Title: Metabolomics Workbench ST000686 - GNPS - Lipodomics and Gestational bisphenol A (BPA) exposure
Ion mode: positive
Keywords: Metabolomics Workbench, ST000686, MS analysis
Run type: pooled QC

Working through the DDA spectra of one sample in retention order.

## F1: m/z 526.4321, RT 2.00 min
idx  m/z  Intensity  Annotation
1  89.061  12
2  133.086  26
3  177.112  12
4  195.122  1
5  221.138  4
6  239.149  3
7  283.176  4  C12H27O7+
8  309.189  1
9  326.157  1
10  327.202  81  C14H31O8+
11  509.187  1
12  509.406  16  C27H57O8+ (NH3 lost)
13  524.740  1
14  526.433  100  precursor
Interpretation: C27H60NO8+; most likely C27H56O8 as [M+NH4]+. No structure assigned. Class: Organooxygen compounds.

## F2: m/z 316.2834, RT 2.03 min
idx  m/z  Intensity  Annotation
1  70.064  1
2  87.045  9  C4H7O2+
3  88.075  1  C4H10NO+
4  212.235  1
5  256.264  29  C16H34NO+ (C2H4O2 lost)
6  256.962  2
7  257.246  2  C16H33O2+ (C2H5NO lost)
8  263.238  1
9  267.230  3  C17H31O2+ (CH7NO lost)
10  274.275  4  C16H36NO2+ (C2H2O lost)
11  281.246  1  C18H33O2+ (H2O + NH3 lost)
12  285.241  1  C17H33O3+ (CH5N lost)
13  299.258  5  C18H35O3+ (NH3 lost)
14  316.285  100  precursor
Interpretation: Composition C18H38NO3+; not identified further.
Candidates for C18H37NO3 [M+H]+, with the chance of each: 2-[dodecyl(2-hydroxyethyl)amino]ethyl acetate, CCCCCCCCCCCCN(CCO)CCOC(C)=O: 0.26; not listed: 0.74

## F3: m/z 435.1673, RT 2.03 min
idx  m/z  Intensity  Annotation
1  82.989  2  H4O3P+
2  83.048  2  C5H7O+
3  117.008  6
4  135.020  2  C4H8O3P+
5  147.019  7  C5H8O3P+
6  147.115  2
7  159.020  4  C6H8O3P+
8  165.029  13
9  183.040  10
10  198.989  2
11  229.002  37  C5H11O6P2+
12  379.105  14  C15H25O7P2+ (C4H8 lost)
13  399.327  7
14  435.167  100  precursor
Interpretation: C19H33O7P2+; most likely C19H32O7P2 as [M+H]+. No structure assigned. Class: Benzene and substituted derivatives.
Candidates for C19H32O7P2 [M+H]+, with the chance of each: CC(C)(C)c1ccc(OP2OCC(CO)(COP(O)O)CO2)c(C(C)(C)C)c1 (in silico): 0.20; not listed: 0.80

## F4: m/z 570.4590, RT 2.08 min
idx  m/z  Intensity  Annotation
1  89.060  6  C4H9O2+
2  104.106  2
3  133.085  13  C6H13O3+
4  177.111  8  C8H17O4+
5  221.138  2  C10H21O5+
6  265.163  2
7  283.174  2  C12H27O7+
8  327.202  2  C14H31O8+
9  353.217  1
10  371.228  47  C16H35O9+
11  511.280  16
12  540.317  1
13  553.430  9  C29H61O9+ (NH3 lost)
14  570.458  100  precursor
Interpretation: C29H64NO9+; most likely C29H60O9 as [M+NH4]+. No structure assigned. Class: Organooxygen compounds.
Candidates for C29H60O9 [M+NH4]+, with the chance of each: CCCCCCCCCCCC(C)OCCOCCOCCOCCOCCOCCOCCOCCO: 0.23; CCCCCCCCCCCCCOCCOCCOCCOCCOCCOCCOCCOCCO: 0.06; CCCCCCC(CCCCCC)OCCOCCOCCOCCOCCOCCOCCOCCO (in silico): 0.03; not listed: 0.68

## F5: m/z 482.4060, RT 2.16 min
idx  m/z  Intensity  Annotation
1  89.060  11
2  104.107  3
3  133.085  20
4  177.111  10
5  184.072  2
6  195.122  3
7  221.138  1
8  239.148  3
9  265.164  1
10  283.175  81  C12H27O7+
11  465.380  26  C25H53O7+ (NH3 lost)
12  482.406  100  precursor
Interpretation: C25H56NO7+; most likely C25H52O7 as [M+NH4]+. No structure assigned. Class: Organooxygen compounds.
Candidates for C25H52O7 [M+NH4]+, with the chance of each: CCCCCCCCCCCCCOCCOCCOCCOCCOCCOCCO: 0.22; CCCCCCCCCCCC(C)OCCOCCOCCOCCOCCOCCO (in silico): 0.10; not listed: 0.68

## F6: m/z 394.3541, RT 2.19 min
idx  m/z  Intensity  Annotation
1  89.060  17
2  107.070  1
3  133.085  21
4  151.096  5  C6H15O4+
5  177.111  8
6  195.122  100  C8H19O5+
7  377.091  2
8  377.327  51  C21H45O5+ (NH3 lost)
9  394.353  26  precursor
Interpretation: C21H48NO5+; most likely C21H44O5 as [M+NH4]+. No structure assigned. Class: Organooxygen compounds.
Candidates for C21H44O5 [M+NH4]+, with the chance of each: 2-[2-[2-(2-tridecoxyethoxy)ethoxy]ethoxy]ethanol, CCCCCCCCCCCCCOCCOCCOCCOCCO: 0.26; 2-[2-[2-[2-(11-methyldodecoxy)ethoxy]ethoxy]ethoxy]ethanol, CC(C)CCCCCCCCCCOCCOCCOCCOCCO: 0.03; not listed: 0.71

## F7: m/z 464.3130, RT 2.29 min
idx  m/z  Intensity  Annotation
1  88.111  2  C5H14N+
2  171.136  3  C10H19O2+
3  224.238  1  C15H30N+
4  292.298  27  C20H38N+
5  310.312  15  C20H40NO+
6  390.278  3  C20H41NO4P+ (C3H6O2 lost)
7  411.321  4
8  428.372  1
9  429.332  3
10  446.301  10  C23H45NO5P+ (H2O lost)
11  446.375  2
12  447.115  1
13  447.341  4
14  464.314  100  precursor
Interpretation: [M+H]+ of LPE O-18:2, C23H46NO6P.

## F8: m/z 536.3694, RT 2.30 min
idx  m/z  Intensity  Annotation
1  86.096  1  C5H12N+
2  104.107  4  C5H14NO+
3  184.072  15  C5H15NO4P+
4  223.171  1
5  258.115  2
6  281.052  2
7  347.291  1
8  465.367  1  C25H54O5P+ (C2HNO2 lost)
9  476.299  6
10  495.336  1
11  501.392  1
12  518.363  5  C27H53NO6P+ (H2O lost)
13  519.405  3
14  536.371  100  precursor
Interpretation: LPC 19:1, C27H54NO7P, [M+H]+; lysophosphatidylcholine by its class-specific fragments.

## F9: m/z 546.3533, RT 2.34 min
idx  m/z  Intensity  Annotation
1  86.097  2
2  104.107  6  C5H14NO+
3  146.981  13  C2H5NaO4P+
4  341.305  18  C21H41O3+
5  363.288  1
6  443.254  1  C21H41NaO6P+
7  487.281  78  C23H45NaO7P+ (C3H9N lost)
8  544.603  1
9  546.355  100  precursor
Interpretation: [M+Na]+ of LPC 18:0, C26H54NO7P; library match, given at the level the spectrum supports.

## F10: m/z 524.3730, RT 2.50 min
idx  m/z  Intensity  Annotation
1  60.083  3
2  86.097  7  C5H12N+
3  104.107  28  C5H14NO+
4  124.999  11  C2H6O4P+
5  163.014  1
6  166.062  5  C5H13NO3P+
7  181.025  1
8  184.072  80  C5H15NO4P+
9  258.110  8  C8H21NO6P+
10  341.305  15  C21H41O3+
11  447.287  6  C23H44O6P+ (C3H11NO lost)
12  506.361  78  C26H53NO6P+ (H2O lost)
13  522.690  7
14  524.371  100  precursor
Interpretation: LPC 18:0, C26H54NO7P, [M+H]+; lysophosphatidylcholine by its class-specific fragments.

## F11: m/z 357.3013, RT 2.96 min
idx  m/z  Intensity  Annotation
1  69.070  12  C5H9+
2  93.068  15
3  107.088  9
4  121.100  28  C9H13+
5  123.116  10  C9H15+
6  135.116  28  C10H15+
7  149.131  16  C11H17+
8  247.241  55  C18H31+
9  256.963  18
10  265.252  100  C18H33O+ (C3H8O3 lost)
11  283.261  24  C18H35O2+ (C3H6O2 lost)
12  296.957  11
13  339.289  79  C21H39O3+ (H2O lost)
14  357.300  75  precursor
Interpretation: MG 18:1, C21H40O4, [M+H]+ (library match).

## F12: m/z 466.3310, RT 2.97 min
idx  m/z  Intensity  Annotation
1  84.080  1
2  155.010  1
3  198.051  1
4  239.148  2
5  294.315  34  C20H40N+
6  312.326  15  C20H42NO+
7  392.292  4  C20H43NO4P+ (C3H6O2 lost)
8  403.352  1
9  413.343  1
10  423.288  1
11  448.318  11  C23H47NO5P+ (H2O lost)
12  449.135  1
13  449.381  2
14  466.330  100  precursor
Interpretation: C23H49NO6P+; most likely C23H48NO6P as [M+H]+. No structure assigned. Class: Glycerophospholipids.
